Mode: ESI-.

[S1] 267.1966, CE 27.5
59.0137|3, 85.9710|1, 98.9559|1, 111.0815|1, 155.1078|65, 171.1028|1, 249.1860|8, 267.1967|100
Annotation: The ion is C16H27O3-. Confidence 0.99.
Peaks:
267.1967 C16H27O3- precursor
249.1860 C16H25O2- (loss of H2O)
155.1078 C9H15O2- (loss of C7H12O)
59.0137 C2H3O2-

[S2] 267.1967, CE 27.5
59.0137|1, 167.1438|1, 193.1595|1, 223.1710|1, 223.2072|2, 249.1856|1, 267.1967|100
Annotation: The ion is C16H27O3-. Confidence 0.99.
Peaks:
267.1967 C16H27O3- precursor
249.1856 C16H25O2- (loss of H2O)
223.2072 C15H27O- (loss of CO2)
223.1710 C14H23O2- (loss of C2H4O)
193.1595 C13H21O- (loss of C3H6O2)
167.1438 C11H19O- (loss of C5H8O2)
59.0137 C2H3O2-

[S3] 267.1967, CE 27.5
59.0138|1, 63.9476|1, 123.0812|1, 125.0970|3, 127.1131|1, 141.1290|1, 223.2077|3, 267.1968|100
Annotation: The ion is C16H27O3-. Confidence 0.99.
Peaks:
267.1968 C16H27O3- precursor
223.2077 C15H27O- (loss of CO2)
141.1290 C9H17O- (loss of C7H10O2)
127.1131 C8H15O- (loss of C8H12O2)
125.0970 C8H13O- (loss of C8H14O2)
123.0812 C8H11O- (loss of C8H16O2)
59.0138 C2H3O2-

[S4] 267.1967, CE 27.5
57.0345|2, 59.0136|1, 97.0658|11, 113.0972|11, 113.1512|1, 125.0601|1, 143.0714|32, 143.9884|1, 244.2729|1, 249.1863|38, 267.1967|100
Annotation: The ion is C16H27O3-. Class: Fatty Acyls. Confidence 1.00.
Peaks:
267.1967 C16H27O3- precursor
249.1863 C16H25O2- (loss of H2O)
143.0714 C7H11O3- (loss of C9H16)
113.0972 C7H13O- (loss of C9H14O2)
97.0658 C6H9O- (loss of C10H18O2)
57.0345 C3H5O-

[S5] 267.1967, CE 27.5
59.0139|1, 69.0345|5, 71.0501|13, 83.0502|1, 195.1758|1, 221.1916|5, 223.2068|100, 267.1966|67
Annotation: The ion is C16H27O3-. Confidence 1.00.
Peaks:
267.1966 C16H27O3- precursor
223.2068 C15H27O- (loss of CO2)
221.1916 C15H25O- (loss of CH2O2)
71.0501 C4H7O- (loss of C12H20O2)
69.0345 C4H5O- (loss of C12H22O2)

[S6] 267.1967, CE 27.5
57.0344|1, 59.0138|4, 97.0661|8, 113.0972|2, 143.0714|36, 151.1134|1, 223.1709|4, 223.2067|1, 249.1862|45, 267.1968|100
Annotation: The ion is C16H27O3-. Class: Fatty Acyls. Confidence 1.00.
Peaks:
267.1968 C16H27O3- precursor
249.1862 C16H25O2- (loss of H2O)
223.1709 C14H23O2- (loss of C2H4O)
143.0714 C7H11O3- (loss of C9H16)
113.0972 C7H13O- (loss of C9H14O2)
97.0661 C6H9O- (loss of C10H18O2)
59.0138 C2H3O2-

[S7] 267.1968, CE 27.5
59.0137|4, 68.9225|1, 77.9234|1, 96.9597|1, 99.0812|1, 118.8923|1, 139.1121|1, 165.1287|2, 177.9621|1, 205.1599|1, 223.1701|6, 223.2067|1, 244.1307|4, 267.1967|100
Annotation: The ion is C16H27O3-. Confidence 0.98.
Peaks:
267.1967 C16H27O3- precursor
223.2067 C15H27O- (loss of CO2)
223.1701 C14H23O2- (loss of C2H4O)
205.1599 C14H21O- (loss of C2H6O2)
165.1287 C11H17O- (loss of C5H10O2)
139.1121 C9H15O- (loss of C7H12O2)
99.0812 C6H11O- (loss of C10H16O2)
59.0137 C2H3O2-

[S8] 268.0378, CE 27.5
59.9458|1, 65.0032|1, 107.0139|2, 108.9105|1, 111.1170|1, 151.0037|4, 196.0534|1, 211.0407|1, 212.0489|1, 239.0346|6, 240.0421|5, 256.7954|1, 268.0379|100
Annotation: No annotation.

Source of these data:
Organism listed for the study: Coptis chinensis
MS platform: Q Exactive
Data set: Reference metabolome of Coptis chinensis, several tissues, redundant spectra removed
